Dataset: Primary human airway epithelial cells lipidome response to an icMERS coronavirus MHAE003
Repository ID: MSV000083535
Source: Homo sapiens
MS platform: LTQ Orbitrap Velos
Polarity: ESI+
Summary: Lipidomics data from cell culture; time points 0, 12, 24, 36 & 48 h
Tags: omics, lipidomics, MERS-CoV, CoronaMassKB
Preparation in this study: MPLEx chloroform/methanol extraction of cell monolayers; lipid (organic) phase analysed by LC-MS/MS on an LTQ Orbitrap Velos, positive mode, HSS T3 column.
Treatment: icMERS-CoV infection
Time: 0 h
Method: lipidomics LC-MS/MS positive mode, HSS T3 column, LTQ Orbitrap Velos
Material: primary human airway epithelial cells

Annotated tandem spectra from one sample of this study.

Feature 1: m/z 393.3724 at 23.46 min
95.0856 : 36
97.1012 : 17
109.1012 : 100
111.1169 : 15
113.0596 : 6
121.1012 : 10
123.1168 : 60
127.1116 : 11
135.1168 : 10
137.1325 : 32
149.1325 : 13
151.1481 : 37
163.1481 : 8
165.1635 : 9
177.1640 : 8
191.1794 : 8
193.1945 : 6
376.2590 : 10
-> Tentative composition C26H49O2+.
Fragment ions: 193.1945 C14H25+; 191.1794 C14H23+; 177.1640 C13H21+; 165.1635 C12H21+; 163.1481 C12H19+; 151.1481 C11H19+; 149.1325 C11H17+; 137.1325 C10H17+; 135.1168 C10H15+; 127.1116 C8H15O+; 123.1168 C9H15+; 121.1012 C9H13+; 113.0596 C6H9O2+; 111.1169 C8H15+; 109.1012 C8H13+; 97.1012 C7H13+; 95.0856 C7H11+

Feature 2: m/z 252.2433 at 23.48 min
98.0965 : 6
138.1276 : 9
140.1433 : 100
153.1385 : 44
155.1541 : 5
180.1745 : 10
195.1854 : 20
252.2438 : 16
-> Ion C15H30N3+, likely [M+H]+ of C15H29N3; structure open.
Fragment ions: 252.2438 precursor; 195.1854 C12H23N2+ (loss of C3H7N); 180.1745 C12H22N+ (loss of C3H8N2); 155.1541 C9H19N2+ (loss of C6H11N); 153.1385 C9H17N2+ (loss of C6H13N); 140.1433 C9H18N+; 138.1276 C9H16N+; 98.0965 C6H12N+

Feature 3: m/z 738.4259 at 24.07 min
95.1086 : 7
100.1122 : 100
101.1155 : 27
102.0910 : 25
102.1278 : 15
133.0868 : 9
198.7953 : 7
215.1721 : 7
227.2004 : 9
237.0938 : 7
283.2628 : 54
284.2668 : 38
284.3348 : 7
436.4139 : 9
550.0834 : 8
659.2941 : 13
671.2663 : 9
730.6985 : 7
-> Formula only (level 4): C41H52FN9O3, [M+H]+.
Fragment ions: 283.2628 C18H35O2+; 227.2004 C14H27O2+; 102.1278 C6H16N+; 102.0910 C5H12NO+; 100.1122 C6H14N+

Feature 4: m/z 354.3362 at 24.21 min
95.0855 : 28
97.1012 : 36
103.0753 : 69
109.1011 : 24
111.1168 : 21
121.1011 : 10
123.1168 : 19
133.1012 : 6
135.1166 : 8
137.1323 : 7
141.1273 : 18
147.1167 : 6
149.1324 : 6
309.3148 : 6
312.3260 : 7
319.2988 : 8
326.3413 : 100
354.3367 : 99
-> Ion C22H44NO2+, likely [M+H]+ of C22H43NO2; structure open.
Fragment ions: 354.3367 precursor; 326.3413 C21H44NO+ (loss of CO); 319.2988 C22H39O+ (loss of H2O + NH3); 312.3260 C20H42NO+ (loss of C2H2O); 309.3148 C21H41O+ (loss of CH3NO); 149.1324 C11H17+; 147.1167 C11H15+; 141.1273 C9H17O+; 137.1323 C10H17+; 135.1166 C10H15+; 133.1012 C10H13+; 123.1168 C9H15+; 121.1011 C9H13+; 111.1168 C8H15+; 109.1011 C8H13+; 103.0753 C5H11O2+; 97.1012 C7H13+; 95.0855 C7H11+

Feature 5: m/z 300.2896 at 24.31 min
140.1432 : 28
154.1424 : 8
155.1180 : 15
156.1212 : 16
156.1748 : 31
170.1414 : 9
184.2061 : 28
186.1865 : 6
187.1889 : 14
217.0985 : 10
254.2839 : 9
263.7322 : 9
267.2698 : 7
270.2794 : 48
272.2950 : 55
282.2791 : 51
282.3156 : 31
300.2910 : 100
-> Composition C18H38NO2+; not identified further.
Fragment ions: 300.2910 precursor; 282.2791 C18H36NO+ (loss of H2O); 272.2950 C17H38NO+ (loss of CO); 270.2794 C17H36NO+ (loss of CH2O); 254.2839 C17H36N+ (loss of CH2O2); 184.2061 C12H26N+; 156.1748 C10H22N+; 140.1432 C9H18N+
Structure candidates for C18H37NO2 [M+H]+, most likely first: 0.14 3-dehydro-sphinganine, CCCCCCCCCCCCCCCC(=O)C(N)CO; 0.05 N-ethyl-2-hydroxyhexadecanamide, CCCCCCCCCCCCCCC(O)C(=O)NCC; 0.04 12-hydroxyoctadecanamide, CCCCCCC(O)CCCCCCCCCCC(N)=O; 0.77 other

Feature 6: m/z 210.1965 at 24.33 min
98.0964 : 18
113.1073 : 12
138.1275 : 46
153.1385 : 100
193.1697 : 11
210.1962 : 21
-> Ion C12H24N3+, likely [M+H]+ of C12H23N3; structure open.
Fragment ions: 210.1962 precursor; 193.1697 C12H21N2+ (loss of NH3); 153.1385 C9H17N2+ (loss of C3H7N); 138.1275 C9H16N+ (loss of C3H8N2); 113.1073 C6H13N2+ (loss of C6H11N); 98.0964 C6H12N+

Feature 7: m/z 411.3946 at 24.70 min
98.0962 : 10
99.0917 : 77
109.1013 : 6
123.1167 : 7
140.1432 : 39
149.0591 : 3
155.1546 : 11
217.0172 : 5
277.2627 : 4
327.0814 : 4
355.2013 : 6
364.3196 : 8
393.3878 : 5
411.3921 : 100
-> C25H51N2O2+ fits the precursor and fragments; [M+H]+ of C25H50N2O2. Structure not assigned.
Fragment ions: 411.3921 precursor; 155.1546 C9H19N2+; 140.1432 C9H18N+; 123.1167 C9H15+; 109.1013 C8H13+; 99.0917 C5H11N2+; 98.0962 C6H12N+

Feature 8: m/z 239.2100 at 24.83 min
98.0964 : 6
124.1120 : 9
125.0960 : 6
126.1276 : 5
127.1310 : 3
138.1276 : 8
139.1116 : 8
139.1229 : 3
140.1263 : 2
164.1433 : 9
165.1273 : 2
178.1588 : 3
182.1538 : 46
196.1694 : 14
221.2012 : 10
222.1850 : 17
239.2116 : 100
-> Composition C14H27N2O+; not identified further.
Fragment ions: 239.2116 precursor; 222.1850 C14H24NO+ (loss of NH3); 221.2012 C14H25N2+ (loss of H2O); 196.1694 C12H22NO+ (loss of C2H5N); 182.1538 C11H20NO+ (loss of C3H7N); 178.1588 C12H20N+ (loss of C2H7NO); 165.1273 C11H17O+ (loss of C3H10N2); 164.1433 C11H18N+ (loss of C3H9NO); 139.1229 C8H15N2+; 139.1116 C9H15O+; 138.1276 C9H16N+; 126.1276 C8H16N+; 125.0960 C8H13O+; 124.1120 C8H14N+; 98.0964 C6H12N+

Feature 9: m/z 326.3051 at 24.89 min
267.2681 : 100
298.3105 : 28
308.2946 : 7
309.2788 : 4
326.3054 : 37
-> Ion C20H40NO2+, likely [M+H]+ of C20H39NO2; structure open.
Fragment ions: 326.3054 precursor; 309.2788 C20H37O2+ (loss of NH3); 308.2946 C20H38NO+ (loss of H2O); 298.3105 C19H40NO+ (loss of CO); 267.2681 C18H35O+ (loss of C2H5NO)
Structure candidates for C20H39NO2 [M+H]+, most likely first: 0.20 N-(2-oxoethyl)octadecanamide, CCCCCCCCCCCCCCCCCC(=O)NCC=O; 0.80 other

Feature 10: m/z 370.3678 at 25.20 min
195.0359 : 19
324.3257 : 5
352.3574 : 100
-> Ion C23H48NO2+, likely [M+H]+ of C23H47NO2; structure open.
Fragment ions: 352.3574 C23H46NO+ (loss of H2O); 324.3257 C21H42NO+ (loss of C2H6O)

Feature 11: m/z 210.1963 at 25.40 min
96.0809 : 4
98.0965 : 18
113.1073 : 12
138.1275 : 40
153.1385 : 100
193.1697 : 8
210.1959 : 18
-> Ion C12H24N3+, likely [M+H]+ of C12H23N3; structure open.
Fragment ions: 210.1959 precursor; 193.1697 C12H21N2+ (loss of NH3); 153.1385 C9H17N2+ (loss of C3H7N); 138.1275 C9H16N+ (loss of C3H8N2); 113.1073 C6H13N2+ (loss of C6H11N); 98.0965 C6H12N+; 96.0809 C6H10N+

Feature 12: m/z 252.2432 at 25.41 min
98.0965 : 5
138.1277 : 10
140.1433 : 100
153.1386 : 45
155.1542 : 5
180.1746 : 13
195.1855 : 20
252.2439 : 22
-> Ion C15H30N3+, likely [M+H]+ of C15H29N3; structure open.
Fragment ions: 252.2439 precursor; 195.1855 C12H23N2+ (loss of C3H7N); 180.1746 C12H22N+ (loss of C3H8N2); 155.1542 C9H19N2+ (loss of C6H11N); 153.1386 C9H17N2+ (loss of C6H13N); 140.1433 C9H18N+; 138.1277 C9H16N+; 98.0965 C6H12N+
